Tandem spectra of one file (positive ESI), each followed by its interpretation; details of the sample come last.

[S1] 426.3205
- 105.069/5 <C8H9+>
- 121.102/5 <C9H13+>
- 131.083/5
- 133.102/5 <C10H13+>
- 135.119/6
- 137.132/5 <C10H17+>
- 140.016/6
- 145.102/5 <C11H13+>
- 147.116/8 <C11H15+>
- 159.117/9 <C12H15+>
- 161.129/9
- 185.129/6
- 195.135/5 <C12H19O2+>
- 199.146/9 <C15H19+>
- 208.041/8
- 213.164/9 <C16H21+>
- 227.145/5 <C16H19O+>
- 227.178/8 <C17H23+>
- 241.193/6
- 245.153/6
- 255.205/6
- 257.208/6 <C15H29O3+>
- 261.182/5
- 337.243/8
- 355.262/100 <C24H35O2+>
- 356.263/34
- 373.270/5 <C24H37O3+>
- 411.220/8
Annotation: [M+NH4]+ of C24H40O5: cholic acid, CC(CCC(=O)O)C1CCC2C3C(O)CC4CC(O)CCC4(C)C3CC(O)C12C, or an isomer much like it. Class: Steroids and steroid derivatives. (p = 0.96). Retention 7.4 min.
Candidates for C24H40O5 [M+NH4]+, with the chance of each: cholic acid, CC(CCC(=O)O)C1CCC2C3C(O)CC4CC(O)CCC4(C)C3CC(O)C12C (0.41); CC(CCC(=O)O)C1C(O)CC2C3C(O)CC4CCCCC4(C)C3CC(O)C21C (0.06); CC(CCC(=O)O)C1CC(O)C2C3CCC4CC(O)CCC4(C)C3C(O)CC12C (0.06); avicholic acid, CC(CCC(=O)O)C1C(O)CC2C3C(O)CC4CC(O)CCC4(C)C3CCC21C (0.05); CC(CCC(=O)O)C1CCC2C3C(O)CC4CC(O)CCC4(C)C3C(O)CC12C (0.03); other (0.39)

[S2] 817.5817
- 72.926/4
- 165.088/4
- 167.087/4 <C13H11+>
- 215.126/5 <C11H19O4+>
- 245.153/6 <C16H21O2+>
- 255.211/4
- 305.049/4
- 314.227/4
- 319.243/4 <C24H31+>
- 337.248/6 <C24H33O+>
- 343.163/6 <C13H27O10+>
- 353.251/5 <C17H37O7+>
- 355.261/100 <C24H35O2+>
- 356.266/32
- 357.265/5
- 371.258/7 <C24H35O3+>
- 373.273/59 <C24H37O3+>
- 374.278/18
- 375.282/7
- 389.275/4
- 395.174/5
- 401.173/4 <C26H25O4+>
- 409.231/5 <C26H33O4+>
- 466.237/5
- 475.346/4 <C29H47O5+>
- 591.320/5 <C32H47O10+>
- 592.311/8
- 693.652/4
Annotation: The ion is C48H81O10+. Class: Steroids and steroid derivatives. (p = 1.00). Retention 7.4 min.
Candidates for C24H40O5 [2M+H]+, with the chance of each: cholic acid, CC(CCC(=O)O)C1CCC2C3C(O)CC4CC(O)CCC4(C)C3CC(O)C12C (0.30); other (0.70)

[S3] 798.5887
- 247.171/3
- 319.241/3
- 337.253/17 <C24H33O+>
- 338.255/5
- 353.248/6 <C24H33O2+>
- 354.249/3
- 355.264/99 <C24H35O2+>
- 356.266/22
- 357.273/6
- 371.259/6 <C24H35O3+>
- 372.262/2
- 373.275/100
- 374.278/27
- 375.280/4
- 391.285/98 <C24H39O4+>
- 392.287/20
- 393.290/3
- 407.276/2
- 408.310/13 <C24H42NO4+>
- 409.314/2
- 413.266/7 <C26H37O4+>
- 429.232/2
Annotation: The ion is C48H80NO8+. This ion alone may not settle the call. (p = 0.90). Retention 7.8 min.

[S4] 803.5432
- 337.252/6
- 338.255/2
- 355.263/26
- 356.267/13
- 357.278/5
- 373.273/24
- 374.276/9
- 375.278/2
- 391.283/8
- 392.288/6
- 393.290/3
- 410.262/2
- 413.266/100
- 414.269/24
- 415.274/6
- 417.334/2
- 429.230/2
- 431.275/3
- 447.245/5 <C27H36NaO4+>
Annotation: The ion is C48H76NaO8+. Class: Steroids and steroid derivatives. (p = 1.00). Retention 7.8 min.

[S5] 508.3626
- 118.087/21 <C5H12NO2+>
- 121.064/48 <C8H9O+>
- 138.091/43 <C8H12NO+>
- 145.100/35 <C11H13+>
- 147.118/11
- 157.098/17
- 159.117/20 <C12H15+>
- 161.130/15 <C12H17+>
- 171.117/19 <C13H15+>
- 173.130/18 <C13H17+>
- 185.134/15 <C14H17+>
- 199.149/27 <C15H19+>
- 200.128/15 <C10H18NO3+>
- 211.148/12 <C16H19+>
- 213.163/28 <C16H21+>
- 227.182/14
- 241.194/23 <C18H25+>
- 251.177/11 <C19H23+>
- 253.194/40 <C19H25+>
- 254.201/11
- 267.211/11 <C20H27+>
- 337.249/13
- 379.299/49 <C27H39O+>
- 380.303/16
- 454.332/100 <C29H44NO3+>
- 455.334/30
- 472.338/20 <C29H46NO4+>
- 492.349/26
Annotation: Ion C29H50NO6+, likely [M+H]+ of C29H49NO6; structure open. Class: Steroids and steroid derivatives. (p = 0.94). Retention 7.9 min.
Candidates for C29H49NO6 [M+H]+, with the chance of each: CC(CCCC(C)C1CCC2C3C(O)CC4CC(O)CCC4(C)C3CC(O)C12C)C(=O)NCC(=O)O (in silico) (0.16); other (0.84)

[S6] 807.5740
- 163.145/2
- 195.138/2
- 201.164/2
- 247.174/3
- 275.199/2
- 357.279/42
- 358.282/14
- 359.285/2
- 415.282/100
- 416.284/32
- 417.287/7
- 431.246/8 <C25H35O6+>
- 432.250/2
- 433.292/19
- 434.296/6
- 449.257/15 <C25H37O7+>
- 450.261/5
- 467.268/2
- 787.515/2
- 788.520/3
- 805.526/5
Annotation: The ion is C48H80NaO8+. Class: Steroids and steroid derivatives. (p = 1.00). Retention 8.3 min.

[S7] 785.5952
- 161.132/2
- 175.148/3
- 195.138/3
- 215.179/3
- 247.169/2
- 275.201/3
- 337.253/5 <C24H33O+>
- 339.268/5 <C24H35O+>
- 355.264/17 <C24H35O2+>
- 356.267/5
- 357.280/100 <C24H37O2+>
- 358.283/23
- 359.285/3
- 373.274/6 <C24H37O3+>
Annotation: The ion is C48H81O8+. Class: Steroids and steroid derivatives. (p = 1.00). Retention 8.4 min.
Candidates for C24H40O4 [2M+H]+, with the chance of each: Deoxycholic acid, CC(CCC(=O)O)C1CCC2C3CCC4CC(O)CCC4(C)C3CC(O)C12C (0.30); ChenoDeoxyCholic acid, CC(CCC(=O)O)C1CCC2C3C(O)CC4CC(O)CCC4(C)C3CCC12C (0.13); Hyodeoxycholic acid, CC(CCC(=O)O)C1CCC2C3CC(O)C4CC(O)CCC4(C)C3CCC12C (0.05); CC(CCC(=O)O)C1CCC2C3CCC4CC(O)CCC4(C)C3C(O)CC12C (0.04); 1beta,3alpha-Dihydroxy-5beta-cholan-24-oic Acid, CC(CCC(=O)O)C1CCC2C3CCC4CC(O)CC(O)C4(C)C3CCC12C (0.03); other (0.45)

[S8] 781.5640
- 135.117/2
- 147.116/3
- 149.133/2
- 161.133/3
- 175.148/3
- 181.122/2
- 189.163/3
- 195.137/3
- 201.164/2
- 213.164/2
- 215.179/3
- 221.154/3
- 243.174/2
- 247.169/4 <C16H23O2+>
- 275.201/4
- 319.243/4
- 337.254/32
- 338.256/7
- 339.268/5 <C24H35O+>
- 355.264/96 <C24H35O2+>
- 356.267/18
- 357.280/100 <C24H37O2+>
- 358.283/10
- 373.275/33 <C24H37O3+>
- 374.278/7
- 375.287/3
Annotation: The ion is C48H77O8+. Class: Steroids and steroid derivatives. (p = 0.98). Retention 8.4 min.

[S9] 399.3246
- 95.086/28 <C7H11+>
- 100.076/52
- 105.070/29 <C8H9+>
- 107.087/35 <C8H11+>
- 109.100/33 <C8H13+>
- 119.085/30 <C9H11+>
- 121.100/46 <C9H13+>
- 133.100/34 <C10H13+>
- 135.116/63 <C10H15+>
- 145.061/31
- 145.100/54 <C11H13+>
- 147.115/57 <C11H15+>
- 149.132/34 <C11H17+>
- 159.114/41
- 161.130/100 <C12H17+>
- 173.131/38 <C13H17+>
- 175.148/30 <C13H19+>
- 189.164/50 <C14H21+>
- 201.162/42 <C15H21+>
- 203.180/27 <C15H23+>
- 215.177/29 <C16H23+>
- 227.179/30 <C17H23+>
- 254.199/31
- 257.227/28 <C19H29+>
- 284.255/34
- 365.284/31 <C26H37O+>
- 383.328/69
- 399.325/51 <C27H43O2+ precursor>
Annotation: The ion is C27H43O2+. Class: Steroids and steroid derivatives. (p = 1.00). Retention 8.8 min.
Candidates, with the chance of each: 3beta,7beta-Dihydroxy-5beta-cholestan-26-oic acid, CC(CCCC(C)C1CCC2C3C(O)CC4CC(O)CCC4(C)C3CCC12C)C(=O)O as [M+H-2H2O]+ (0.09); 3-hydroxy-5-cholestenoic acid, CC(CCCC(C)C1CCC2C3CC=C4CC(O)CCC4(C)C3CCC12C)C(=O)O as [M+H-H2O]+ (0.09); other (0.82)

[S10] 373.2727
- 105.069/21 <C8H9+>
- 119.083/25 <C9H11+>
- 121.103/21 <C9H13+>
- 131.084/21 <C10H11+>
- 133.101/25 <C10H13+>
- 135.116/23 <C10H15+>
- 147.116/37 <C11H15+>
- 149.134/20
- 159.114/53
- 171.116/48 <C13H15+>
- 173.130/39
- 185.133/23 <C14H17+>
- 189.162/22 <C14H21+>
- 199.144/39
- 201.161/24 <C15H21+>
- 211.169/21 <C13H23O2+>
- 213.164/21 <C16H21+>
- 227.142/18 <C16H19O+>
- 227.176/27
- 235.168/21 <C15H23O2+>
- 239.180/27 <C18H23+>
- 245.153/26 <C16H21O2+>
- 254.201/27
- 257.141/20
- 286.192/21
- 355.263/100 <C24H35O2+>
- 356.262/22
- 371.253/43
Annotation: The ion is C24H37O3+. Class: Steroids and steroid derivatives. (p = 0.99). Retention 9.2 min.

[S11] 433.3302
- 107.087/18
- 109.101/37 <C8H13+>
- 119.084/25 <C9H11+>
- 131.087/34 <C10H11+>
- 133.101/19 <C10H13+>
- 140.070/28
- 145.100/25 <C11H13+>
- 147.116/38 <C11H15+>
- 149.132/38 <C11H17+>
- 157.102/19 <C12H13+>
- 159.115/56 <C12H15+>
- 161.133/23 <C12H17+>
- 171.114/24 <C13H15+>
- 175.146/29 <C13H19+>
- 185.131/35 <C14H17+>
- 199.145/20
- 201.165/18 <C15H21+>
- 213.163/24 <C16H21+>
- 227.177/18 <C17H23+>
- 241.193/26 <C18H25+>
- 253.192/57
- 256.212/21
- 269.190/19
- 271.205/100 <C19H27O+>
- 397.309/56 <C27H41O2+>
- 398.310/18
- 413.303/28
- 431.276/16
Annotation: The ion is C27H45O4+. (p = 0.96). Retention 9.3 min.

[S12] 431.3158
- 107.085/3
- 109.101/4
- 121.101/7 <C9H13+>
- 131.085/2
- 133.101/5 <C10H13+>
- 135.116/2
- 143.084/3
- 145.101/5 <C11H13+>
- 147.116/10 <C11H15+>
- 151.111/3
- 157.101/21 <C12H13+>
- 158.104/3
- 159.116/13 <C12H15+>
- 171.116/5 <C13H15+>
- 173.132/2
- 175.111/8 <C12H15O+>
- 197.132/5 <C15H17+>
- 211.148/5 <C16H19+>
- 213.163/3
- 225.163/4
- 253.195/68 <C19H25+>
- 254.198/12
- 271.206/100 <C19H27O+>
- 272.208/16
- 355.262/6 <C24H35O2+>
- 413.304/15 <C27H41O3+>
- 414.307/4
- 431.314/3 <C27H43O4+ precursor>
Annotation: Ion C27H43O4+, likely [M+H]+ of C27H42O4; structure open. Class: Steroids and steroid derivatives. (p = 0.98). Retention 9.3 min.

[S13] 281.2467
- 91.053/23 <C7H7+>
- 93.069/26 <C7H9+>
- 95.084/41 <C7H11+>
- 97.103/34 <C7H13+>
- 105.069/54 <C8H9+>
- 107.084/87 <C8H11+>
- 109.101/58 <C8H13+>
- 110.105/17
- 119.084/43 <C9H11+>
- 121.100/48 <C9H13+>
- 123.116/21 <C9H15+>
- 133.102/57 <C10H13+>
- 135.117/66 <C10H15+>
- 136.928/17
- 147.116/100 <C11H15+>
- 148.121/21
- 149.021/22
- 149.132/70 <C11H17+>
- 151.110/33 <C10H15O+>
- 151.149/27 <C11H19+>
- 161.132/67
- 165.122/17
- 175.151/49
- 179.144/18 <C12H19O+>
- 181.159/20 <C12H21O+>
- 189.162/18
- 219.208/27 <C16H27+>
- 245.223/19 <C18H29+>
Annotation: The ion is C18H33O2+. (p = 1.00). Retention 9.5 min.

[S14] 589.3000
- 124.074/8 <C7H10NO+>
- 139.097/6 <C6H11N4+>
- 180.101/44 <C10H14NO2+>
- 181.104/8
- 184.093/5 <C4H14N3O5+>
- 224.144/7 <C16H18N+>
- 225.094/7
- 255.139/7 <C17H19O2+>
- 271.140/7 <C11H19N4O4+>
- 285.183/6
- 291.230/6
- 293.205/5 <C13H29N2O5+>
- 294.205/7
- 297.118/9 <C12H17N4O5+>
- 299.138/100 <C17H19N2O3+>
- 300.138/19 <C21H18NO+>
- 301.151/27
- 303.171/19
- 304.173/7
- 313.218/7 <C21H29O2+>
- 319.229/7
- 357.263/7
- 392.185/5
- 405.200/7
- 464.220/13
- 466.239/7 <C31H32NO3+>
- 523.359/8
- 569.473/6
Annotation: Ion C33H41N4O6+, likely [M+H]+ of C33H40N4O6; structure open. Class: Tetrapyrroles and derivatives. (p = 0.90). Retention 10.2 min.

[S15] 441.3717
- 95.085/57 <C7H11+>
- 105.069/30 <C8H9+>
- 107.086/41 <C8H11+>
- 109.102/52 <C8H13+>
- 121.101/62 <C9H13+>
- 133.100/52 <C10H13+>
- 135.116/53 <C10H15+>
- 140.068/75
- 145.100/40 <C11H13+>
- 147.116/48 <C11H15+>
- 149.132/47 <C11H17+>
- 159.116/45 <C12H15+>
- 161.131/82 <C12H17+>
- 163.148/77 <C12H19+>
- 164.151/32
- 173.129/35
- 175.148/65 <C13H19+>
- 177.162/33 <C13H21+>
- 187.146/34 <C14H19+>
- 189.162/65 <C14H21+>
- 191.181/40 <C14H23+>
- 203.178/50 <C15H23+>
- 215.177/68 <C16H23+>
- 219.173/30 <C15H23O+>
- 227.178/38 <C17H23+>
- 229.194/81 <C17H25+>
- 247.205/33 <C17H27O+>
- 423.360/100 <C30H47O+>
Annotation: The ion is C30H49O2+. Class: Prenol lipids. (p = 0.99). Retention 10.4 min.

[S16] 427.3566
- 95.083/7
- 110.102/4
- 119.080/5
- 135.079/4 <C9H11O+>
- 137.097/6 <C9H13O+>
- 139.075/7 <C8H11O2+>
- 149.095/18 <C10H13O+>
- 159.117/5 <C12H15+>
- 163.112/9 <C11H15O+>
- 163.139/5
- 165.090/100 <C10H13O2+>
- 166.094/7
- 175.110/7 <C12H15O+>
- 177.091/16 <C11H13O2+>
- 177.125/5 <C12H17O+>
- 179.102/6
- 187.108/9
- 189.091/9 <C12H13O2+>
- 191.106/13 <C12H15O2+>
- 201.128/5 <C14H17O+>
- 203.106/12 <C13H15O2+>
- 205.120/15 <C13H17O2+>
- 215.142/6 <C15H19O+>
- 217.123/9 <C14H17O2+>
- 219.138/10 <C14H19O2+>
- 355.259/6 <C24H35O2+>
- 425.290/5
- 427.353/6 <C29H47O2+ precursor>
Annotation: The ion is C29H47O2+. Class: Prenol lipids. (p = 0.94). Retention 12.1 min.
Candidates for C29H46O2 [M+H]+, with the chance of each: CC(C)=CCCC(C)=CCCC(C)CCCC1(C)CCc2c(C)c(O)c(C)c(C)c2O1 (0.48); other (0.52)

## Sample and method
The study covers: Homo sapiens, Rattus norvegicus
MS platform: maXis
Preparation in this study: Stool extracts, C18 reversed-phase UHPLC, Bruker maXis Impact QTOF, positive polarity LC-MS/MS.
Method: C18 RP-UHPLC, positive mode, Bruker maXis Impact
Material: stool
Project: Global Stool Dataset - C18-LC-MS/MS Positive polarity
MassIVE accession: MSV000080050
